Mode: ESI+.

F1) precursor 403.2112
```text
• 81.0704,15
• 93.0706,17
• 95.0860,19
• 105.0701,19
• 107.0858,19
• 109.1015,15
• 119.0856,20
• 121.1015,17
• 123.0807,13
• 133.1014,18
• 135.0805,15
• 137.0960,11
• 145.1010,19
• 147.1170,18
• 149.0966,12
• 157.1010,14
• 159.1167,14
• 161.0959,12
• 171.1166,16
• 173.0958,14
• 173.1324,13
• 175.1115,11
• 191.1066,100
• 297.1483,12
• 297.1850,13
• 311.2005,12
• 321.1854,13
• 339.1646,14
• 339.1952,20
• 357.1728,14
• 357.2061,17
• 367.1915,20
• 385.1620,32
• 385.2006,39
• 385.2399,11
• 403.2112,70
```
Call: Composition C23H31O6+; not identified further. Confidence 1.00. Elutes at 446 s.
Annotated peaks: m/z 81.0704 C6H9+; m/z 93.0706 C7H9+; m/z 95.0860 C7H11+; m/z 105.0701 C8H9+; m/z 107.0858 C8H11+; m/z 109.1015 C8H13+; m/z 119.0856 C9H11+; m/z 121.1015 C9H13+; m/z 123.0807 C8H11O+; m/z 133.1014 C10H13+; m/z 135.0805 C9H11O+; m/z 137.0960 C9H13O+; m/z 145.1010 C11H13+; m/z 147.1170 C11H15+; m/z 149.0966 C10H13O+; m/z 157.1010 C12H13+; m/z 159.1167 C12H15+; m/z 161.0959 C11H13O+; m/z 171.1166 C13H15+; m/z 173.0958 C12H13O+; m/z 173.1324 C13H17+; m/z 175.1115 C12H15O+; m/z 191.1066 C12H15O2+; m/z 297.1483 C19H21O3+; m/z 297.1850 C20H25O2+; m/z 311.2005 C21H27O2+; m/z 321.1854 C22H25O2+; m/z 339.1952 C22H27O3+; m/z 357.2061 C22H29O4+; m/z 367.1915 C23H27O4+; m/z 385.2006 C23H29O5+; m/z 403.2112 C23H31O6+ (precursor)

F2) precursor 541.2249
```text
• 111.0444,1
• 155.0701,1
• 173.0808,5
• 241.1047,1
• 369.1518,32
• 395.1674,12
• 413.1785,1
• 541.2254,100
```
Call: Ion C24H38NaO12+, likely [M+Na]+ of C24H38O12; structure open. Likely class: Carboxylic acids and derivatives. Confidence 1.00. Elutes at 462 s.
Candidates for C24H38O12 [M+Na]+, with the chance of each: O=C(O)CCCCC(=O)OCCOC(=O)CCCCCCC(=O)OCCOC(=O)CCCCC(=O)O (in silico) (15%); not listed (85%)
Annotated peaks: m/z 155.0701 C8H11O3+; m/z 173.0808 C8H13O4+; m/z 369.1518 C16H26NaO8+; m/z 395.1674 C18H28NaO8+; m/z 541.2254 C24H38NaO12+ (precursor)

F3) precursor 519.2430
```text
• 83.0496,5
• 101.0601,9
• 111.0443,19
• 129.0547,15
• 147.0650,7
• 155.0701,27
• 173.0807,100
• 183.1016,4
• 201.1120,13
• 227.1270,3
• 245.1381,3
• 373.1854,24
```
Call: Ion C24H39O12+, likely [M+H]+ of C24H38O12; structure open. Confidence 0.75. Elutes at 461 s.
Annotated peaks: m/z 83.0496 C5H7O+; m/z 101.0601 C5H9O2+; m/z 111.0443 C6H7O2+; m/z 129.0547 C6H9O3+; m/z 147.0650 C6H11O4+; m/z 155.0701 C8H11O3+; m/z 173.0807 C8H13O4+; m/z 201.1120 C10H17O4+; m/z 373.1854 C18H29O8+

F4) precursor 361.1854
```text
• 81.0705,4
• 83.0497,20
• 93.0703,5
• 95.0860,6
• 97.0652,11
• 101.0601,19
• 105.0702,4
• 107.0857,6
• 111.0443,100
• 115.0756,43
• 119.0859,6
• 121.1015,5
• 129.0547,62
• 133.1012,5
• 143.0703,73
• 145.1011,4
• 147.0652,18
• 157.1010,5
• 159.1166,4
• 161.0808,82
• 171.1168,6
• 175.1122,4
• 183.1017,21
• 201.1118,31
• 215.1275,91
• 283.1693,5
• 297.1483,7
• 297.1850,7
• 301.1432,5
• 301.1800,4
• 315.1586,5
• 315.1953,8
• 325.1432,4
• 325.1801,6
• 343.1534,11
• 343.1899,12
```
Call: Ion C17H29O8+, likely [M+H]+ of C17H28O8; structure open. Confidence 0.96. Elutes at 460 s.
Annotated peaks: m/z 81.0705 C6H9+; m/z 83.0497 C5H7O+; m/z 93.0703 C7H9+; m/z 95.0860 C7H11+; m/z 97.0652 C6H9O+; m/z 101.0601 C5H9O2+; m/z 105.0702 C8H9+; m/z 107.0857 C8H11+; m/z 111.0443 C6H7O2+; m/z 115.0756 C6H11O2+; m/z 119.0859 C9H11+; m/z 121.1015 C9H13+; m/z 129.0547 C6H9O3+; m/z 133.1012 C10H13+; m/z 143.0703 C7H11O3+; m/z 145.1011 C11H13+; m/z 147.0652 C6H11O4+; m/z 157.1010 C12H13+; m/z 159.1166 C12H15+; m/z 161.0808 C7H13O4+; m/z 171.1168 C13H15+; m/z 175.1122 C12H15O+; m/z 183.1017 C10H15O3+; m/z 201.1118 C10H17O4+; m/z 215.1275 C11H19O4+

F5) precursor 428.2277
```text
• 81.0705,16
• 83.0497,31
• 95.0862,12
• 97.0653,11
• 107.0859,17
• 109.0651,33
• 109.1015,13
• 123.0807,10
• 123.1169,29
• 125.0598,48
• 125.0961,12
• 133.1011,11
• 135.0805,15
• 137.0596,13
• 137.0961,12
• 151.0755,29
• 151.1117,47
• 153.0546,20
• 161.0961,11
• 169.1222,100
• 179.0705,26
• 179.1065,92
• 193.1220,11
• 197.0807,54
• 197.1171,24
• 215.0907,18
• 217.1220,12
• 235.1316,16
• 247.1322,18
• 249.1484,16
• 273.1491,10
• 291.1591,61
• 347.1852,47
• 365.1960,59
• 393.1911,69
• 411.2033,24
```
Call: Ion C21H34NO8+, likely [M+NH4]+ of C21H30O8; structure open. Confidence 0.98. Elutes at 453 s.
Annotated peaks: m/z 81.0705 C6H9+; m/z 83.0497 C5H7O+; m/z 95.0862 C7H11+; m/z 97.0653 C6H9O+; m/z 107.0859 C8H11+; m/z 109.0651 C7H9O+; m/z 109.1015 C8H13+; m/z 123.0807 C8H11O+; m/z 123.1169 C9H15+; m/z 125.0598 C7H9O2+; m/z 125.0961 C8H13O+; m/z 133.1011 C10H13+; m/z 135.0805 C9H11O+; m/z 137.0596 C8H9O2+; m/z 137.0961 C9H13O+; m/z 151.0755 C9H11O2+; m/z 151.1117 C10H15O+; m/z 153.0546 C8H9O3+; m/z 161.0961 C11H13O+; m/z 169.1222 C10H17O2+; m/z 179.0705 C10H11O3+; m/z 179.1065 C11H15O2+; m/z 193.1220 C12H17O2+; m/z 197.0807 C10H13O4+; m/z 197.1171 C11H17O3+; m/z 217.1220 C14H17O2+; m/z 249.1484 C15H21O3+; m/z 291.1591 C17H23O4+; m/z 347.1852 C20H27O5+; m/z 365.1960 C20H29O6+; m/z 393.1911 C21H29O7+; m/z 411.2033 C21H31O8+

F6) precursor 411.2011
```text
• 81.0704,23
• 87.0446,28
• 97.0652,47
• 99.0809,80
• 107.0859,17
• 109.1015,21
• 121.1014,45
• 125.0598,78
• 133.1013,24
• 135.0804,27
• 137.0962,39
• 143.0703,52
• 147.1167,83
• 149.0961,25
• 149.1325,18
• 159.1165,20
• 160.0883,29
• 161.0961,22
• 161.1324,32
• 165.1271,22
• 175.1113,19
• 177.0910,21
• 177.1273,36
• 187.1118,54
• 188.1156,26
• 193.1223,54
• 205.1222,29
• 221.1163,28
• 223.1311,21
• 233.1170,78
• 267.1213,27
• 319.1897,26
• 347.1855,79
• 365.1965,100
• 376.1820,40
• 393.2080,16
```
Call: No confident match or formula. Elutes at 461 s.

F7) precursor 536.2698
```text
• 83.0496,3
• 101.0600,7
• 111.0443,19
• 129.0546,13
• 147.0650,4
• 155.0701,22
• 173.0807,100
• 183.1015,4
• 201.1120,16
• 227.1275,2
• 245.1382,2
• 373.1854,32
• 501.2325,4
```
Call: Ion C24H42NO12+, likely [M+NH4]+ of C24H38O12; structure open. Likely class: Carboxylic acids and derivatives. Confidence 1.00. Elutes at 462 s.
Annotated peaks: m/z 101.0600 C5H9O2+; m/z 111.0443 C6H7O2+; m/z 129.0546 C6H9O3+; m/z 155.0701 C8H11O3+; m/z 173.0807 C8H13O4+; m/z 201.1120 C10H17O4+; m/z 373.1854 C18H29O8+; m/z 501.2325 C24H37O11+

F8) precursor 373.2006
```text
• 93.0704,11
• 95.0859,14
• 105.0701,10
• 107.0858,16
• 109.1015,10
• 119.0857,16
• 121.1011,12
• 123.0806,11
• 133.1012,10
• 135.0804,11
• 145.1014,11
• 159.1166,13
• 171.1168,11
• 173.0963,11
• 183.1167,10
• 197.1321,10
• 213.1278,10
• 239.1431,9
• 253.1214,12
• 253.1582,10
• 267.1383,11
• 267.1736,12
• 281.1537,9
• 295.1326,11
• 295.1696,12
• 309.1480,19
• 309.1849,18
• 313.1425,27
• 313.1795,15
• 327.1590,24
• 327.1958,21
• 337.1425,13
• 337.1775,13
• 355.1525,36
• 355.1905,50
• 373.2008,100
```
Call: Composition C22H29O5+; not identified further. Confidence 1.00. Elutes at 437 s.
Annotated peaks: m/z 93.0704 C7H9+; m/z 95.0859 C7H11+; m/z 105.0701 C8H9+; m/z 107.0858 C8H11+; m/z 109.1015 C8H13+; m/z 119.0857 C9H11+; m/z 121.1011 C9H13+; m/z 123.0806 C8H11O+; m/z 133.1012 C10H13+; m/z 135.0804 C9H11O+; m/z 145.1014 C11H13+; m/z 159.1166 C12H15+; m/z 171.1168 C13H15+; m/z 173.0963 C12H13O+; m/z 183.1167 C14H15+; m/z 197.1321 C15H17+; m/z 213.1278 C15H17O+; m/z 239.1431 C17H19O+; m/z 253.1582 C18H21O+; m/z 267.1383 C18H19O2+; m/z 281.1537 C19H21O2+; m/z 295.1326 C19H19O3+; m/z 295.1696 C20H23O2+; m/z 309.1849 C21H25O2+; m/z 313.1795 C20H25O3+; m/z 327.1590 C20H23O4+; m/z 327.1958 C21H27O3+; m/z 355.1905 C22H27O4+; m/z 373.2008 C22H29O5+ (precursor)

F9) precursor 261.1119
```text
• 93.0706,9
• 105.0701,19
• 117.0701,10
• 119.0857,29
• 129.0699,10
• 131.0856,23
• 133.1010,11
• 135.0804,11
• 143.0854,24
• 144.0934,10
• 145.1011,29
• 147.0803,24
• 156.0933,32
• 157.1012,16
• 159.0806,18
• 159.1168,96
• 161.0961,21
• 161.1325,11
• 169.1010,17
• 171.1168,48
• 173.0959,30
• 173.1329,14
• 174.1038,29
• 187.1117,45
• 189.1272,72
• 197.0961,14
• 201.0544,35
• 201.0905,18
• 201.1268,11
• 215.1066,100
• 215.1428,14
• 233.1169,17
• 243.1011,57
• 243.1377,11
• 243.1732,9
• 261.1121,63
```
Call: Composition C15H17O4+; not identified further. Confidence 1.00. Elutes at 447 s.
Annotated peaks: m/z 93.0706 C7H9+; m/z 105.0701 C8H9+; m/z 117.0701 C9H9+; m/z 119.0857 C9H11+; m/z 129.0699 C10H9+; m/z 131.0856 C10H11+; m/z 133.1010 C10H13+; m/z 135.0804 C9H11O+; m/z 143.0854 C11H11+; m/z 145.1011 C11H13+; m/z 147.0803 C10H11O+; m/z 156.0933 C12H12+•; m/z 157.1012 C12H13+; m/z 159.0806 C11H11O+; m/z 159.1168 C12H15+; m/z 161.0961 C11H13O+; m/z 161.1325 C12H17+; m/z 169.1010 C13H13+; m/z 171.1168 C13H15+; m/z 173.0959 C12H13O+; m/z 173.1329 C13H17+; m/z 174.1038 C12H14O+•; m/z 187.1117 C13H15O+; m/z 189.1272 C13H17O+; m/z 197.0961 C14H13O+; m/z 201.0544 C12H9O3+; m/z 201.0905 C13H13O2+; m/z 215.1066 C14H15O2+; m/z 233.1169 C14H17O3+; m/z 243.1011 C15H15O3+; m/z 261.1121 C15H17O4+ (precursor)

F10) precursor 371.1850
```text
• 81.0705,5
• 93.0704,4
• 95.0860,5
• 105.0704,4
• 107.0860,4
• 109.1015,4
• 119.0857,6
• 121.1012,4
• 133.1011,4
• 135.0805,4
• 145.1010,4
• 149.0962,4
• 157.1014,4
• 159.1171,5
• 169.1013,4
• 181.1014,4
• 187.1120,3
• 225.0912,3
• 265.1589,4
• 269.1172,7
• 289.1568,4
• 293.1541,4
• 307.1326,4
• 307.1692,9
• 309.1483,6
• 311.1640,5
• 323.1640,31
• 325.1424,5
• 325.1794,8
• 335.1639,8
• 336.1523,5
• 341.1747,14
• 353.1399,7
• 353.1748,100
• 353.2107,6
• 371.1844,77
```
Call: Composition C22H27O5+; not identified further. Confidence 0.99. Elutes at 458 s.
Annotated peaks: m/z 81.0705 C6H9+; m/z 93.0704 C7H9+; m/z 95.0860 C7H11+; m/z 107.0860 C8H11+; m/z 119.0857 C9H11+; m/z 133.1011 C10H13+; m/z 145.1010 C11H13+; m/z 149.0962 C10H13O+; m/z 159.1171 C12H15+; m/z 269.1172 C17H17O3+; m/z 307.1692 C21H23O2+; m/z 309.1483 C20H21O3+; m/z 311.1640 C20H23O3+; m/z 323.1640 C21H23O3+; m/z 335.1639 C22H23O3+; m/z 341.1747 C21H25O4+; m/z 353.1748 C22H25O4+; m/z 371.1844 C22H27O5+ (precursor)

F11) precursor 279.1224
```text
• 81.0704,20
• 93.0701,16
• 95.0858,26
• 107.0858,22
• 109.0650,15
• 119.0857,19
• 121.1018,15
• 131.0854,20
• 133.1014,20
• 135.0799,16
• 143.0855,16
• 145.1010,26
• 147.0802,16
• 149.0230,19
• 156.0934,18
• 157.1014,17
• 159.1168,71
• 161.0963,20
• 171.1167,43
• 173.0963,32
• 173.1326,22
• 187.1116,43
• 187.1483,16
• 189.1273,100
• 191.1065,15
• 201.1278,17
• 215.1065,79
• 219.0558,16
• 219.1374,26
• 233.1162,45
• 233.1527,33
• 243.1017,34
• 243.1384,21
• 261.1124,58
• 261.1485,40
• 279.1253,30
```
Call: Composition C15H19O5+; not identified further. Confidence 1.00. Elutes at 451 s.
Annotated peaks: m/z 81.0704 C6H9+; m/z 93.0701 C7H9+; m/z 95.0858 C7H11+; m/z 107.0858 C8H11+; m/z 109.0650 C7H9O+; m/z 119.0857 C9H11+; m/z 121.1018 C9H13+; m/z 131.0854 C10H11+; m/z 133.1014 C10H13+; m/z 135.0799 C9H11O+; m/z 143.0855 C11H11+; m/z 145.1010 C11H13+; m/z 147.0802 C10H11O+; m/z 149.0230 C8H5O3+; m/z 156.0934 C12H12+•; m/z 157.1014 C12H13+; m/z 159.1168 C12H15+; m/z 161.0963 C11H13O+; m/z 171.1167 C13H15+; m/z 173.0963 C12H13O+; m/z 173.1326 C13H17+; m/z 187.1116 C13H15O+; m/z 189.1273 C13H17O+; m/z 191.1065 C12H15O2+; m/z 201.1278 C14H17O+; m/z 215.1065 C14H15O2+; m/z 243.1017 C15H15O3+; m/z 261.1124 C15H17O4+; m/z 279.1253 C15H19O5+ (precursor)

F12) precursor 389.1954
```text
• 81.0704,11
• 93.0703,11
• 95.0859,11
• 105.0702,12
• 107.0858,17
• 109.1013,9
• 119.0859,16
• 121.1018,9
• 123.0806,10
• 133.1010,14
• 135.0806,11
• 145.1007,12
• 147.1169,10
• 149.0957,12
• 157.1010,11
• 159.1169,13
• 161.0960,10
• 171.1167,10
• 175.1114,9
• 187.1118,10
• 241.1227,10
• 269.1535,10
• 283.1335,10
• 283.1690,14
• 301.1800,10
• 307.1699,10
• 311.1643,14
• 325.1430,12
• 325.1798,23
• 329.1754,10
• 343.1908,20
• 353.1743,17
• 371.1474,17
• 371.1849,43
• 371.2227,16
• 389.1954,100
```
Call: Composition C22H29O6+; not identified further. Confidence 1.00. Elutes at 433 s.
Annotated peaks: m/z 81.0704 C6H9+; m/z 93.0703 C7H9+; m/z 95.0859 C7H11+; m/z 105.0702 C8H9+; m/z 107.0858 C8H11+; m/z 109.1013 C8H13+; m/z 119.0859 C9H11+; m/z 121.1018 C9H13+; m/z 123.0806 C8H11O+; m/z 133.1010 C10H13+; m/z 135.0806 C9H11O+; m/z 145.1007 C11H13+; m/z 147.1169 C11H15+; m/z 149.0957 C10H13O+; m/z 157.1010 C12H13+; m/z 159.1169 C12H15+; m/z 161.0960 C11H13O+; m/z 171.1167 C13H15+; m/z 175.1114 C12H15O+; m/z 187.1118 C13H15O+; m/z 241.1227 C16H17O2+; m/z 269.1535 C18H21O2+; m/z 283.1335 C18H19O3+; m/z 283.1690 C19H23O2+; m/z 301.1800 C19H25O3+; m/z 307.1699 C21H23O2+; m/z 311.1643 C20H23O3+; m/z 325.1798 C21H25O3+; m/z 329.1754 C20H25O4+; m/z 343.1908 C21H27O4+; m/z 353.1743 C22H25O4+; m/z 371.1849 C22H27O5+; m/z 389.1954 C22H29O6+ (precursor)

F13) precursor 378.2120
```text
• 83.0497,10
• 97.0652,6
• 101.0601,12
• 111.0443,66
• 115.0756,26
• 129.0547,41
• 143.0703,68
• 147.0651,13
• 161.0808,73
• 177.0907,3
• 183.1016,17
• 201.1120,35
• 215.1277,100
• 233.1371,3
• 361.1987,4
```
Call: Ion C17H32NO8+, likely [M+NH4]+ of C17H28O8; structure open. Likely class: Carboxylic acids and derivatives. Confidence 1.00. Elutes at 460 s.
Candidates for C17H28O8 [M+NH4]+, with the chance of each: COC(=O)CCCCC(=O)OCCCCOC(=O)CCCCC(=O)O (in silico) (7%); O=C(O)CCCCCC(=O)OCCCCOC(=O)CCCCC(=O)O (in silico) (4%); not listed (89%)
Annotated peaks: m/z 83.0497 C5H7O+; m/z 97.0652 C6H9O+; m/z 101.0601 C5H9O2+; m/z 111.0443 C6H7O2+; m/z 115.0756 C6H11O2+; m/z 129.0547 C6H9O3+; m/z 143.0703 C7H11O3+; m/z 147.0651 C6H11O4+; m/z 161.0808 C7H13O4+; m/z 183.1016 C10H15O3+; m/z 201.1120 C10H17O4+; m/z 215.1277 C11H19O4+

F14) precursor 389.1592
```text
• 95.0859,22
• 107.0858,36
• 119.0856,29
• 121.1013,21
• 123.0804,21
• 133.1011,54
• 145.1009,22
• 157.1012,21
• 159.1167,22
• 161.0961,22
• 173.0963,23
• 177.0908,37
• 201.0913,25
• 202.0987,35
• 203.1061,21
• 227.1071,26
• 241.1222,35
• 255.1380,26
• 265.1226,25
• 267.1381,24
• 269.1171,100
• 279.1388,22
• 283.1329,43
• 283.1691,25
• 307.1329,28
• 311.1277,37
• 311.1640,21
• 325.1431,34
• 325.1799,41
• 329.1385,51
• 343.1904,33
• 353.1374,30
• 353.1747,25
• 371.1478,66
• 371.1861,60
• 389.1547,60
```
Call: Composition C21H25O7+; not identified further. Confidence 0.96. Elutes at 442 s.
Annotated peaks: m/z 95.0859 C7H11+; m/z 107.0858 C8H11+; m/z 119.0856 C9H11+; m/z 121.1013 C9H13+; m/z 123.0804 C8H11O+; m/z 133.1011 C10H13+; m/z 145.1009 C11H13+; m/z 157.1012 C12H13+; m/z 159.1167 C12H15+; m/z 161.0961 C11H13O+; m/z 173.0963 C12H13O+; m/z 177.0908 C11H13O2+; m/z 201.0913 C13H13O2+; m/z 202.0987 C13H14O2+•; m/z 203.1061 C13H15O2+; m/z 227.1071 C15H15O2+; m/z 241.1222 C16H17O2+; m/z 255.1380 C17H19O2+; m/z 265.1226 C18H17O2+; m/z 267.1381 C18H19O2+; m/z 269.1171 C17H17O3+; m/z 279.1388 C19H19O2+; m/z 283.1329 C18H19O3+; m/z 283.1691 C19H23O2+; m/z 307.1329 C20H19O3+; m/z 311.1277 C19H19O4+; m/z 311.1640 C20H23O3+; m/z 325.1431 C20H21O4+; m/z 329.1385 C19H21O5+

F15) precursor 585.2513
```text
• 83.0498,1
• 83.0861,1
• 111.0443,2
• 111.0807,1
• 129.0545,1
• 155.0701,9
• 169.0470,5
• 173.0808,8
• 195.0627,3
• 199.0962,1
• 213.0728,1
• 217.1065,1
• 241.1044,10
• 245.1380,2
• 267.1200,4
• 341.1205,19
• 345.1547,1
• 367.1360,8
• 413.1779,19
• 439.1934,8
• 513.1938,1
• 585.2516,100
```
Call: Ion C26H42NaO13+, likely [M+Na]+ of C26H42O13; structure open. Confidence 0.96. Elutes at 455 s.
Annotated peaks: m/z 83.0498 C5H7O+; m/z 83.0861 C6H11+; m/z 111.0443 C6H7O2+; m/z 155.0701 C8H11O3+; m/z 169.0470 C6H10NaO4+; m/z 173.0808 C8H13O4+; m/z 195.0627 C8H12NaO4+; m/z 199.0962 C10H15O4+; m/z 217.1065 C10H17O5+; m/z 241.1044 C10H18NaO5+; m/z 245.1380 C12H21O5+; m/z 267.1200 C12H20NaO5+; m/z 341.1205 C14H22NaO8+; m/z 367.1360 C16H24NaO8+; m/z 413.1779 C18H30NaO9+; m/z 439.1934 C20H32NaO9+; m/z 513.1938 C22H34NaO12+; m/z 585.2516 C26H42NaO13+ (precursor)

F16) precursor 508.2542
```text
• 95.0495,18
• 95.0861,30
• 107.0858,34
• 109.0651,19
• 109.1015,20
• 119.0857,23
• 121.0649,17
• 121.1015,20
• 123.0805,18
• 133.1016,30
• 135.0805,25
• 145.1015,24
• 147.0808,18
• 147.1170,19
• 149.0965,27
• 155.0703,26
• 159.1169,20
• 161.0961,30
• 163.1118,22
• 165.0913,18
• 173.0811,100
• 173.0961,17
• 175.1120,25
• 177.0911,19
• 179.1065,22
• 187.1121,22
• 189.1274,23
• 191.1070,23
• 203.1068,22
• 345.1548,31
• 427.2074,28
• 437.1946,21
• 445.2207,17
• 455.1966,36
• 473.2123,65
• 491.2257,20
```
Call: Ion C26H38NO9+, likely [M+NH4]+ of C26H34O9; structure open. Confidence 0.94. Elutes at 439 s.
Annotated peaks: m/z 95.0495 C6H7O+; m/z 95.0861 C7H11+; m/z 107.0858 C8H11+; m/z 109.0651 C7H9O+; m/z 109.1015 C8H13+; m/z 119.0857 C9H11+; m/z 121.0649 C8H9O+; m/z 121.1015 C9H13+; m/z 123.0805 C8H11O+; m/z 133.1016 C10H13+; m/z 135.0805 C9H11O+; m/z 145.1015 C11H13+; m/z 147.0808 C10H11O+; m/z 147.1170 C11H15+; m/z 149.0965 C10H13O+; m/z 155.0703 C8H11O3+; m/z 159.1169 C12H15+; m/z 161.0961 C11H13O+; m/z 163.1118 C11H15O+; m/z 165.0913 C10H13O2+; m/z 173.0811 C8H13O4+; m/z 173.0961 C12H13O+; m/z 175.1120 C12H15O+; m/z 177.0911 C11H13O2+; m/z 179.1065 C11H15O2+; m/z 187.1121 C13H15O+; m/z 189.1274 C13H17O+; m/z 191.1070 C12H15O2+; m/z 203.1068 C13H15O2+; m/z 345.1548 C16H25O8+

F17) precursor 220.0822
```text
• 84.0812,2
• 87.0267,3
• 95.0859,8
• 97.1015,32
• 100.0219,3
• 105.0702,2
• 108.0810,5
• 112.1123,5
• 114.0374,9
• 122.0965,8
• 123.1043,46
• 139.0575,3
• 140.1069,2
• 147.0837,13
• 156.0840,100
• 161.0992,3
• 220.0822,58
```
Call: C9H17NOS2, [M+H]+: 7-Methylsulfinylheptyl isothiocyanate or an isomer (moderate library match). CS(=O)CCCCCCCN=C=S. Elutes at 433 s.
Annotated peaks: m/z 95.0859 C7H11+; m/z 97.1015 C7H13+; m/z 100.0219 C4H6NS+; m/z 108.0810 C7H10N+; m/z 112.1123 C7H14N+; m/z 114.0374 C5H8NS+; m/z 122.0965 C8H12N+; m/z 147.0837 C7H15OS+; m/z 156.0840 C8H14NS+; m/z 220.0822 C9H18NOS2+ (precursor)

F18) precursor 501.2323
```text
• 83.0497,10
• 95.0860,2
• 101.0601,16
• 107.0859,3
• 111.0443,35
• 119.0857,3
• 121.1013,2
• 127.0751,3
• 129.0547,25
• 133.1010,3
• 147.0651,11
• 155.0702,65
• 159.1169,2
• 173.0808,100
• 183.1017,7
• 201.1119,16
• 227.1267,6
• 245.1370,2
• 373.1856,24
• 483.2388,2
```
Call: Tentative composition C24H37O11+. Confidence 0.79. Elutes at 461 s.
Annotated peaks: m/z 83.0497 C5H7O+; m/z 101.0601 C5H9O2+; m/z 111.0443 C6H7O2+; m/z 129.0547 C6H9O3+; m/z 147.0651 C6H11O4+; m/z 155.0702 C8H11O3+; m/z 173.0808 C8H13O4+; m/z 183.1017 C10H15O3+; m/z 201.1119 C10H17O4+; m/z 373.1856 C18H29O8+

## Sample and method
Source given for the study: environmental samples
Acquired on: Q Exactive
Preparation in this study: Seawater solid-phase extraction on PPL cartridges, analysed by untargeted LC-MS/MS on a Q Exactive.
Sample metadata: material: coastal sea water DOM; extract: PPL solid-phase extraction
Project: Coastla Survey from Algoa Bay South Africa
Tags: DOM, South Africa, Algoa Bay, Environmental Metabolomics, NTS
